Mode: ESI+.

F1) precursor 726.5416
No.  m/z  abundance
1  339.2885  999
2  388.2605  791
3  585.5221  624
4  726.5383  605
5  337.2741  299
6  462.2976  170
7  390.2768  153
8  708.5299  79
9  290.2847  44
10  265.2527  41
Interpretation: C41H77NO7P+; most likely C41H76NO7P as [M+H]+. No structure assigned. Confidence 0.99. Retention 6.9 min.
Assigned peaks: 726.5383 C41H77NO7P+ precursor; 708.5299 C41H75NO6P+ (loss of H2O); 585.5221 C39H69O3+ (loss of C2H8NO4P); 462.2976 C23H45NO6P+; 388.2605 C20H39NO4P+; 339.2885 C21H39O3+; 337.2741 C21H37O3+; 290.2847 C20H36N+; 265.2527 C18H33O+

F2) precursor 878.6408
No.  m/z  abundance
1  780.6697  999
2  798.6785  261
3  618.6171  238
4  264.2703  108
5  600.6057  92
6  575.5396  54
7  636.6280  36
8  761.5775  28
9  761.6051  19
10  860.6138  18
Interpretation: C47H92NO11S+; most likely C47H91NO11S as [M+H]+. No structure assigned. Confidence 0.98. Retention 7.0 min.
Assigned peaks: 798.6785 C47H92NO8+ (loss of SO3); 780.6697 C47H90NO7+ (loss of H2O4S); 618.6171 C41H80NO2+; 600.6057 C41H78NO+; 575.5396 C38H71O3+; 264.2703 C18H34N+

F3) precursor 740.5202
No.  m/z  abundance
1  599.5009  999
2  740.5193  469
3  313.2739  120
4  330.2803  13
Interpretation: The ion is C41H75NO8P+. Confidence 1.00. Retention 6.5 min.
Assigned peaks: 740.5193 C41H75NO8P+ precursor; 599.5009 C39H67O4+ (loss of C2H8NO4P); 313.2739 C19H37O3+

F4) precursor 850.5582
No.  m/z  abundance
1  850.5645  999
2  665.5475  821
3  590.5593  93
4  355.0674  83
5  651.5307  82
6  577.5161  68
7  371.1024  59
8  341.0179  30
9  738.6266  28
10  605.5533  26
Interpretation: Level 3: PS 41:6 | C47H80NO10P | [M+H]+. Sum composition; the individual chains are not resolved. Retention 6.1 min.
Assigned peaks: 850.5645 C47H81NO10P+ precursor; 577.5161 C37H69O4+; 371.1024 C20H20O5P+

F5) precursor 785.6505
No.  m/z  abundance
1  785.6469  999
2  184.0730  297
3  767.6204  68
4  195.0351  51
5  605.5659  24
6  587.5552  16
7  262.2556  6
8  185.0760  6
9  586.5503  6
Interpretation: Fragments are those of a sphingomyelin. Mass fits SM 40:2;O2, C45H89N2O6P, as [M+H]+. Sum composition; the individual chains are not resolved. Retention 7.2 min.
Assigned peaks: 785.6469 C45H90N2O6P+ precursor; 767.6204 C45H86NO6P+•; 184.0730 C5H15NO4P+

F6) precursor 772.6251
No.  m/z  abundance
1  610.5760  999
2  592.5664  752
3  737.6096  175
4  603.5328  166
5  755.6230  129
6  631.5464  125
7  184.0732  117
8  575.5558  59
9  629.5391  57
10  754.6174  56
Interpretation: C44H86NO9+; most likely C44H85NO9 as [M+H]+. No structure assigned. Confidence 0.97. Retention 7.1 min.
Assigned peaks: 754.6174 C44H84NO8+ (loss of H2O); 629.5391 C37H73O7+ (loss of C7H13NO2); 610.5760 C38H76NO4+ (loss of C6H10O5); 592.5664 C38H74NO3+ (loss of C6H12O6); 575.5558 C42H71+ (loss of C2H15NO9); 184.0732 C9H12O4+•

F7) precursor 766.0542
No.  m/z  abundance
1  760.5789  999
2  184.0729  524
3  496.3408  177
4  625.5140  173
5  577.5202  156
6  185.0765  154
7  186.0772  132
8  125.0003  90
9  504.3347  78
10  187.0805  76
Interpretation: Not annotated. Retention 6.9 min.

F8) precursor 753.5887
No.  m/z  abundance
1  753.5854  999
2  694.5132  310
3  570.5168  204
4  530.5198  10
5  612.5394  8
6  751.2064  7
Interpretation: Lipid SM 36:1;O2 (C41H83N2O6P, [M+Na]+); chains and positions are not fixed. Confidence 0.95. Retention 6.7 min.
Assigned peaks: 753.5854 C41H83N2NaO6P+ precursor; 694.5132 C38H74NNaO6P+ (loss of C3H9N)

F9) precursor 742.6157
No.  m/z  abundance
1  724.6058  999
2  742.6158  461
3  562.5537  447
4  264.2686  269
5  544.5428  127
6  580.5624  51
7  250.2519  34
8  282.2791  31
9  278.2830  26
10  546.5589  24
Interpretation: Lipid HexCer 37:1;O2 (C43H83NO8, [M+H]+); chains and positions are not fixed. Confidence 0.99. Retention 7.2 min.
Assigned peaks: 742.6158 C43H84NO8+ precursor; 724.6058 C43H82NO7+ (loss of H2O); 562.5537 C37H72NO2+ (loss of C6H12O6); 544.5428 C37H70NO+ (loss of C6H14O7); 264.2686 C18H34N+

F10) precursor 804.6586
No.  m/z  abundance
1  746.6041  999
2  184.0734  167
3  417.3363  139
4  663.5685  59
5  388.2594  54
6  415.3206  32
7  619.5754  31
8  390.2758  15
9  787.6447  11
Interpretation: Unassigned. Retention 7.4 min.

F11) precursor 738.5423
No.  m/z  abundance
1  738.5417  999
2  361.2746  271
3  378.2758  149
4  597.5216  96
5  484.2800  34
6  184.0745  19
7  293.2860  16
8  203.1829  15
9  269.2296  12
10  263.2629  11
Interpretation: The ion is C42H77NO7P+. Confidence 1.00. Retention 7.0 min.
Assigned peaks: 738.5417 C42H77NO7P+ precursor; 597.5216 C40H69O3+ (loss of C2H8NO4P); 484.2800 C25H43NO6P+; 378.2758 C19H41NO4P+; 361.2746 C23H37O3+; 184.0745 C5H15NO4P+

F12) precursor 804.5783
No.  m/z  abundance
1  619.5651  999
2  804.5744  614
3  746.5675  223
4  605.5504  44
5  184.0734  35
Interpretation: C43H83NO10P+; most likely C43H82NO10P as [M+H]+. No structure assigned. Class: Glycerophospholipids. Confidence 1.00. Retention 6.7 min.
Assigned peaks: 804.5744 C43H83NO10P+ precursor; 746.5675 C41H81NO8P+ (loss of C2H2O2); 619.5651 C40H75O4+ (loss of C3H8NO6P); 605.5504 C39H73O4+ (loss of C4H10NO6P)

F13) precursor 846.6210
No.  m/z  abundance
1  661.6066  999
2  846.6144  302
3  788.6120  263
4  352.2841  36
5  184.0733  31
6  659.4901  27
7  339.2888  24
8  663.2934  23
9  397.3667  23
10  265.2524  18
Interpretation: C46H89NO10P+; most likely C46H88NO10P as [M+H]+. No structure assigned. Confidence 0.99. Retention 7.5 min.
Assigned peaks: 846.6144 C46H89NO10P+ precursor; 788.6120 C44H87NO8P+ (loss of C2H2O2)

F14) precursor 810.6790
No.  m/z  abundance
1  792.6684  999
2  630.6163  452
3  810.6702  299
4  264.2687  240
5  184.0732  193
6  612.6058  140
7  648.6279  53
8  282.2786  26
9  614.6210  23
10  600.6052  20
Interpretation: The ion is C48H92NO8+. Class: Sphingolipids. Confidence 1.00. Retention 6.7 min.
Assigned peaks: 792.6684 C48H90NO7+ (loss of H2O); 648.6279 C42H82NO3+ (loss of C6H10O5); 630.6163 C42H80NO2+ (loss of C6H12O6); 612.6058 C42H78NO+ (loss of C6H14O7); 264.2687 C18H34N+; 184.0732 C9H12O4+•

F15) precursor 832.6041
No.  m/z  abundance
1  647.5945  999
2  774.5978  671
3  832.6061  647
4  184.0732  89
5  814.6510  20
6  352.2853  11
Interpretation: phosphatidylserine; PS 39:1; C45H86NO10P; [M+H]+. Retention 7.3 min.
Assigned peaks: 832.6061 C45H87NO10P+ precursor; 774.5978 C43H85NO8P+ (loss of C2H2O2); 647.5945 C42H79O4+ (loss of C3H8NO6P)

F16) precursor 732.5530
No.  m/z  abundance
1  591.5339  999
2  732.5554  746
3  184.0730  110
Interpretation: The ion is C40H79NO8P+. Confidence 0.99. Retention 7.3 min.
Assigned peaks: 732.5554 C40H79NO8P+ precursor; 591.5339 C38H71O4+ (loss of C2H8NO4P); 184.0730 C5H15NO4P+

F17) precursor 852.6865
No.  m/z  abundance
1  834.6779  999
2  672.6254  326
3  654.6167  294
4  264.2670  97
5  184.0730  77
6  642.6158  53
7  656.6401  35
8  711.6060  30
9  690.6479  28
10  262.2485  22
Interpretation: C50H94NO9+; most likely C50H93NO9 as [M+H]+. No structure assigned. Confidence 0.97. Retention 8.0 min.
Assigned peaks: 834.6779 C50H92NO8+ (loss of H2O); 654.6167 C44H80NO2+ (loss of C6H14O7); 264.2670 C18H34N+

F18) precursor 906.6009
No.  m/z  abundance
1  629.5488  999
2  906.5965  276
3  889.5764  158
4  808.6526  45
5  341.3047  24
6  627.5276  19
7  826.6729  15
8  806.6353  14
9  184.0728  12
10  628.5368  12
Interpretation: [M+NH4]+ of PI 38:3, C47H85O13P (rule-based lipid annotation). Retention 6.1 min.
Assigned peaks: 906.5965 C47H89NO13P+ precursor; 889.5764 C47H86O13P+ (loss of NH3); 629.5488 C41H73O4+

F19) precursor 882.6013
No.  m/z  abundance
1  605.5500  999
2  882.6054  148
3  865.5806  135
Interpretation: C45H89NO13P+; most likely C45H85O13P as [M+NH4]+. No structure assigned. Confidence 1.00. Retention 6.3 min.
Assigned peaks: 882.6054 C45H89NO13P+ precursor; 865.5806 C45H86O13P+ (loss of NH3); 605.5500 C39H73O4+

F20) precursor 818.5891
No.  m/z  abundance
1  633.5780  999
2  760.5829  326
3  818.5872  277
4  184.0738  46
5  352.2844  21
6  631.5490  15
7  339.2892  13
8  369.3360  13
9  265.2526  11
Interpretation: PS 38:1, C44H84NO10P, [M+H]+; phosphatidylserine by its class-specific fragments. Retention 6.9 min.
Assigned peaks: 818.5872 C44H85NO10P+ precursor; 760.5829 C42H83NO8P+ (loss of C2H2O2); 633.5780 C41H77O4+ (loss of C3H8NO6P)

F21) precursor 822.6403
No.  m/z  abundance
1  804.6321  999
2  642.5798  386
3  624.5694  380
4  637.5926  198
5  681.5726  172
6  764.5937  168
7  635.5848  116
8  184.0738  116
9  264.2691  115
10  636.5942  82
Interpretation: Lipid HexCer 42:4;O3 (C48H87NO9, [M+H]+); chains and positions are not fixed. Confidence 0.96. Retention 7.1 min.
Assigned peaks: 804.6321 C48H86NO8+ (loss of H2O); 637.5926 C44H77O2+ (loss of C4H11NO7); 636.5942 C40H78NO4+ (loss of C8H10O5); 624.5694 C42H74NO2+ (loss of C6H14O7); 264.2691 C18H34N+; 184.0738 C9H12O4+•

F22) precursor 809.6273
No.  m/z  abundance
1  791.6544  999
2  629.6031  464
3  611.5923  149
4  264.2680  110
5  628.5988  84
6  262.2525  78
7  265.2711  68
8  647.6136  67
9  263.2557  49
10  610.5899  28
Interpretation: Not annotated. Retention 7.6 min.

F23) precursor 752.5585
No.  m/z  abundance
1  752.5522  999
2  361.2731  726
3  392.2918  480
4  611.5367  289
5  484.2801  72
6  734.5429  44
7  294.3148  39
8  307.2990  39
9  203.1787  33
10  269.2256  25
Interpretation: [M+H]+ of C43H78NO7P. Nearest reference: PE O-38:5; the fit is partial. Sum composition; the individual chains are not resolved. Retention 7.4 min.
Assigned peaks: 752.5522 C43H79NO7P+ precursor; 484.2801 C25H43NO6P+; 392.2918 C20H43NO4P+; 361.2731 C23H37O3+; 307.2990 C21H39O+; 294.3148 C20H40N+; 269.2256 C20H29+; 203.1787 C15H23+

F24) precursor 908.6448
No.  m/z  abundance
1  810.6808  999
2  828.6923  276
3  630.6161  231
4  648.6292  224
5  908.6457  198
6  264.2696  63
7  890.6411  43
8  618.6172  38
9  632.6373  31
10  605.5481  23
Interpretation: C48H94NO12S+; most likely C48H93NO12S as [M+H]+. No structure assigned. Class: Sphingolipids. Confidence 0.98. Retention 7.2 min.
Assigned peaks: 908.6457 C48H94NO12S+ precursor; 890.6411 C48H92NO11S+ (loss of H2O); 828.6923 C48H94NO9+ (loss of SO3); 810.6808 C48H92NO8+ (loss of H2O4S); 648.6292 C42H82NO3+; 630.6161 C42H80NO2+; 264.2696 C18H34N+

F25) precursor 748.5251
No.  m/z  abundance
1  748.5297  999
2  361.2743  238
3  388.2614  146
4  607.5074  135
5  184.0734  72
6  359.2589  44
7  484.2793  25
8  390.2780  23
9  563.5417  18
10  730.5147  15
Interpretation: The ion is C43H75NO7P+. Class: Glycerophospholipids. Confidence 1.00. Retention 6.5 min.
Assigned peaks: 748.5297 C43H75NO7P+ precursor; 730.5147 C43H73NO6P+ (loss of H2O); 563.5417 C37H71O3+ (loss of C6H4NO4P); 484.2793 C25H43NO6P+; 361.2743 C23H37O3+; 359.2589 C23H35O3+; 184.0734 C5H15NO4P+

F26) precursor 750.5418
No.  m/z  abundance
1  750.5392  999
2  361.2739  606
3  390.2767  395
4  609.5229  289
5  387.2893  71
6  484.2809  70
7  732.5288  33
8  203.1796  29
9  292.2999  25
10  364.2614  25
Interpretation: C43H77NO7P+; most likely C43H76NO7P as [M+H]+. No structure assigned. Confidence 0.99. Retention 6.9 min.
Assigned peaks: 750.5392 C43H77NO7P+ precursor; 732.5288 C43H75NO6P+ (loss of H2O); 484.2809 C25H43NO6P+; 390.2767 C20H41NO4P+; 387.2893 C25H39O3+; 361.2739 C23H37O3+; 292.2999 C20H38N+; 203.1796 C15H23+

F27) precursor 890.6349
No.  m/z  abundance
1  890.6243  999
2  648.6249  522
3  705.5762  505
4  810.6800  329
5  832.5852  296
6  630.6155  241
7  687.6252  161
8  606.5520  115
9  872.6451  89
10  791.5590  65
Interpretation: C48H92NO11S+; most likely C48H91NO11S as [M+H]+. No structure assigned. Confidence 0.96. Retention 6.5 min.
Assigned peaks: 810.6800 C48H92NO8+ (loss of SO3); 687.6252 C45H83O4+; 630.6155 C42H80NO2+

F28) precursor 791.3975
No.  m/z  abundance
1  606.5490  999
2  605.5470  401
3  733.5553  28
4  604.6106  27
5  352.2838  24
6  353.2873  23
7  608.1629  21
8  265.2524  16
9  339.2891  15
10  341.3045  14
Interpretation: No annotation. Retention 6.4 min.

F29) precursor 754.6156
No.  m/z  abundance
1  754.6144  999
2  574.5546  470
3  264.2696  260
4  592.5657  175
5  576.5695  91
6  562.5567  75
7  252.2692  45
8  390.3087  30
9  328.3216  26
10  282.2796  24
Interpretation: Head-group and chain ions give hexosylceramide: HexCer 18:1;O2/20:1, C44H83NO8, [M+H]+. Retention 7.2 min.
Assigned peaks: 754.6144 C44H84NO8+ precursor; 592.5657 C38H74NO3+ (loss of C6H10O5); 576.5695 C38H74NO2+ (loss of C6H10O6); 574.5546 C38H72NO2+ (loss of C6H12O6); 562.5567 C37H72NO2+ (loss of C7H12O6); 328.3216 C20H42NO2+; 282.2796 C18H36NO+; 264.2696 C18H34N+; 252.2692 C17H34N+

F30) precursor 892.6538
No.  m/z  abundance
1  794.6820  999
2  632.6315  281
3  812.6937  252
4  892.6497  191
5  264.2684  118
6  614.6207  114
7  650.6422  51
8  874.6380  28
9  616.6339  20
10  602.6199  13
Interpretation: The ion is C48H94NO11S+. Confidence 0.99. Retention 7.2 min.
Assigned peaks: 892.6497 C48H94NO11S+ precursor; 812.6937 C48H94NO8+ (loss of SO3); 794.6820 C48H92NO7+ (loss of H2O4S); 650.6422 C42H84NO3+; 632.6315 C42H82NO2+; 614.6207 C42H80NO+; 264.2684 C18H34N+

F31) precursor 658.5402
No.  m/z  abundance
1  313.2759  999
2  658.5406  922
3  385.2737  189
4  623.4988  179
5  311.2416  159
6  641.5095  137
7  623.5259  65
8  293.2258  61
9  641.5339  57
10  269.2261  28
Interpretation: The ion is C41H72NO5+. Confidence 1.00. Retention 7.6 min.
Assigned peaks: 658.5406 C41H72NO5+ precursor; 385.2737 C25H37O3+; 313.2759 C22H35N+•; 293.2258 C22H29+

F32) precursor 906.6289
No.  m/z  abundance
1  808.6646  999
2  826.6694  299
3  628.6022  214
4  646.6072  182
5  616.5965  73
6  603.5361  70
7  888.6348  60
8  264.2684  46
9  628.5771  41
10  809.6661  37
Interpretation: C48H92NO12S+; most likely C48H91NO12S as [M+H]+. No structure assigned. Confidence 0.97. Retention 6.6 min.
Assigned peaks: 808.6646 C48H90NO8+ (loss of H2O4S); 264.2684 C18H34N+

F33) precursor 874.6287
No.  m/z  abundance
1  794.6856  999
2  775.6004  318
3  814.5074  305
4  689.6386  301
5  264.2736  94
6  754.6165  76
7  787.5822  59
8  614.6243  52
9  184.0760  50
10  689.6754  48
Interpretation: Not annotated. Retention 7.2 min.

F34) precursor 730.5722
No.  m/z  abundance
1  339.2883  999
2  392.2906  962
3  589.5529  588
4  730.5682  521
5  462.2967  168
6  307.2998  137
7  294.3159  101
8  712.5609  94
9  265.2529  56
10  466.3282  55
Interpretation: Tentative: PE O-36:2 (C41H80NO7P, [M+H]+). Retention 7.8 min.
Assigned peaks: 730.5682 C41H81NO7P+ precursor; 589.5529 C39H73O3+ (loss of C2H8NO4P); 462.2967 C23H45NO6P+; 392.2906 C20H43NO4P+; 339.2883 C21H39O3+; 307.2998 C21H39O+; 294.3159 C20H40N+; 265.2529 C18H33O+

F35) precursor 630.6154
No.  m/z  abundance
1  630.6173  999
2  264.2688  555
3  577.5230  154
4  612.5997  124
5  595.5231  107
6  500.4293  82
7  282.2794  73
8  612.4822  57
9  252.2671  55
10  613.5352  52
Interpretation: The ion is C42H80NO2+. Class: Sphingolipids. Confidence 0.96. Retention 6.7 min.
Assigned peaks: 630.6173 C42H80NO2+ precursor; 282.2794 C18H36NO+; 264.2688 C18H34N+; 252.2671 C17H34N+

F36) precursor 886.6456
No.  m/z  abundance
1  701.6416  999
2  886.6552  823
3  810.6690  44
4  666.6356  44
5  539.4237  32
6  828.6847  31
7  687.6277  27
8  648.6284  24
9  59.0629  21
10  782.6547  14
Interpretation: Level 3: PS 43:2 | C49H92NO10P | [M+H]+. Retention 7.8 min.
Assigned peaks: 886.6552 C49H93NO10P+ precursor; 701.6416 C46H85O4+ (loss of C3H8NO6P)

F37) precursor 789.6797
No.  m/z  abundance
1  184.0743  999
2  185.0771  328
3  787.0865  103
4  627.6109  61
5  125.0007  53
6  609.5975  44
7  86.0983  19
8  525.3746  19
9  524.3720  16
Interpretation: Lipid: SM 40:0;O2 (C45H93N2O6P, [M+H]+). Only the total of carbons and double bonds is known. Retention 7.7 min.
Assigned peaks: 627.6109 C43H79O2+ (loss of C2H15N2O4P); 609.5975 C43H77O+ (loss of C2H17N2O5P); 184.0743 C5H15NO4P+; 125.0007 C2H6O4P+

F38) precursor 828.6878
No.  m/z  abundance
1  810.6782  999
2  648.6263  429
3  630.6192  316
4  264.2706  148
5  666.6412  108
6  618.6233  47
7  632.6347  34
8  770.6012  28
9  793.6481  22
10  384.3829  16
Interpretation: The ion is C48H94NO9+. Class: Sphingolipids. Confidence 1.00. Retention 7.1 min.
Assigned peaks: 810.6782 C48H92NO8+ (loss of H2O); 666.6412 C42H84NO4+ (loss of C6H10O5); 648.6263 C42H82NO3+ (loss of C6H12O6); 630.6192 C42H80NO2+ (loss of C6H14O7)

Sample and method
Sample origin: Mus musculus
Treatment: high-fat diet (54% kcal lard)
Material: sciatic nerve
Time: 36 weeks of age
Strain: BTBR
Genotype: wild type
Method: QTOF positive mode
Data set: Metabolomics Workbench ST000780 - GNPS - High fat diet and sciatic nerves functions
